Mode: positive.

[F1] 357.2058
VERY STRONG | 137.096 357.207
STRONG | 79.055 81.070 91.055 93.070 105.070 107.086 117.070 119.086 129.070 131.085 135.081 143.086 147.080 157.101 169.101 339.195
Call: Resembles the [M+H-H2O]+ spectrum of Canrenoic acid (CC12CCC(=O)C=C1C=CC1C2CCC2(C)C1CCC2(O)CCC(=O)O, m/z 341.2111); the precursor differs by +O. That gives C22H29O4+. The formula is firmer than the structure. RT 473 s.

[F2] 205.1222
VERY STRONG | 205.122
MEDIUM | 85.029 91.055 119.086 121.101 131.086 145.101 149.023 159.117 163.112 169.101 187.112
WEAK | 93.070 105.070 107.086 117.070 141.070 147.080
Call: Assigned ions: 187.112 C13H15O+, 159.117 C12H15+, 145.101 C11H13+, 85.029 C4H5O2+. Composition C13H17O2+; not identified further. Confidence 1.00. RT 470 s.

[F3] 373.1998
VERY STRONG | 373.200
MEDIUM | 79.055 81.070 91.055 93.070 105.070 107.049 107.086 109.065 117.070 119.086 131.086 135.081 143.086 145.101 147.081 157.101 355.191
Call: Composition C22H29O5+; not identified further. Confidence 0.95. RT 470 s.

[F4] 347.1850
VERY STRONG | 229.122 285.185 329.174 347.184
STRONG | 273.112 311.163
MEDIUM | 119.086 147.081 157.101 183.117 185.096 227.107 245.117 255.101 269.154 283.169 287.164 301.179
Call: Composition C20H27O5+; not identified further. Confidence 1.00. RT 469 s.

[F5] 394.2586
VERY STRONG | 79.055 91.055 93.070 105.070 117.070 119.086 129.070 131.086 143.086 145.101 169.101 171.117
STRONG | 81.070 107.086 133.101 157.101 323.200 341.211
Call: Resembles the [M+NH4]+ spectrum of Iloprost (CC#CCC(C)C(O)C=CC1C(O)CC2CC(=CCCCC(=O)O)CC21, m/z 378.2639); the precursor differs by +O. So [M+NH4]+ of C22H32O5. Treat the relationship as a lead only. RT 474 s.

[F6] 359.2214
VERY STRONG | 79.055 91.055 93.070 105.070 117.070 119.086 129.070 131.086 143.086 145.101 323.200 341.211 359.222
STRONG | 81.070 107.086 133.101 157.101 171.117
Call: Peaks explained: 105.070 C8H9+, 91.055 C7H7+. Ion C22H31O4+, likely [M+H]+ of C22H30O4; structure open. Confidence 0.95. RT 472 s.
Candidates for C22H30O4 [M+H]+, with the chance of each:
Canrenoic acid, CC12CCC(=O)C=C1C=CC1C2CCC2(C)C1CCC2(O)CCC(=O)O, p=24%
13-epi-13-J4-NeuroP, CCC1C(=O)C=CC1C=CC(O)CC=CCC=CCC=CCCC(=O)O, p=4%
none of these, p=72%

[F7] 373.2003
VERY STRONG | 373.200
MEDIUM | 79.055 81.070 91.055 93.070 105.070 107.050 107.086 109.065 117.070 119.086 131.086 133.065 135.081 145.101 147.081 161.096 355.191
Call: Best ion formula, uncertain: C22H29O5+. Confidence 0.63. RT 476 s.

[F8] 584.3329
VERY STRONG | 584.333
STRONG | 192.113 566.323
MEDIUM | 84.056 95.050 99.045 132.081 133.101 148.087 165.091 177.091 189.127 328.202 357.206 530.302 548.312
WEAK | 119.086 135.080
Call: Composition C32H46N3O7+; not identified further. Confidence 0.93. RT 471 s.
Candidates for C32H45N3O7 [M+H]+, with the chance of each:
CCNC(CCC1=CCNC(N)=C1)COc1cc(C2CC(O)CC(CCc3ccc(O)c(OC)c3)O2)cc(OC)c1O, p=10%
none of these, p=90%

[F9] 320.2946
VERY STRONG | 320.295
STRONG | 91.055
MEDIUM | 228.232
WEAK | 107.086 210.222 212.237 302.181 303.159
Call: Assigned ions: 228.232 C14H30NO+, 91.055 C7H7+. Composition C21H38NO+; not identified further. Likely class: Benzene and substituted derivatives. Confidence 1.00. RT 467 s.
Candidates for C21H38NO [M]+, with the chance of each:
benzyl-(2-hydroxydodecyl)-dimethylazanium, CCCCCCCCCCC(O)C[N+](C)(C)Cc1ccccc1, p=18%
benzyl-(12-hydroxydodecyl)-dimethylazanium, C[N+](C)(CCCCCCCCCCCCO)Cc1ccccc1, p=12%
benzyl-(11-hydroxydodecyl)-dimethylazanium, CC(O)CCCCCCCCCC[N+](C)(C)Cc1ccccc1, p=5%
none of these, p=65%

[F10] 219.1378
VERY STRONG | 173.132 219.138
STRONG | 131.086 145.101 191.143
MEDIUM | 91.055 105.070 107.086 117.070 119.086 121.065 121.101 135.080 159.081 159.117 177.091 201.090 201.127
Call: Composition C14H19O2+; not identified further. Confidence 1.00. RT 473 s.

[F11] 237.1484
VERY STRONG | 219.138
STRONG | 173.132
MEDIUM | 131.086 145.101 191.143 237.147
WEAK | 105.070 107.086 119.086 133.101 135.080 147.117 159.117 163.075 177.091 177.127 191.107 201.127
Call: Ion C14H21O3+, likely [M+H]+ of C14H20O3; structure open. Confidence 0.97. RT 472 s.

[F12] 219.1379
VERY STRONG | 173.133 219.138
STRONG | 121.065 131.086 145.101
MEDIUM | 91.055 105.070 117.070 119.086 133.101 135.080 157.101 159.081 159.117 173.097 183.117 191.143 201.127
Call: Composition C14H19O2+; not identified further. Confidence 1.00. RT 467 s.

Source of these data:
Source given for the study: Lingulodinium
Acquired on: Q Exactive
Study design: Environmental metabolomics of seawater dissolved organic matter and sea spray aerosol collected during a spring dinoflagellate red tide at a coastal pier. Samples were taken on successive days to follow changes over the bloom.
Sample: setting: coastal pier, red tide bloom; method: positive mode; material: seawater dissolved organic matter (PPL extracted)
Title: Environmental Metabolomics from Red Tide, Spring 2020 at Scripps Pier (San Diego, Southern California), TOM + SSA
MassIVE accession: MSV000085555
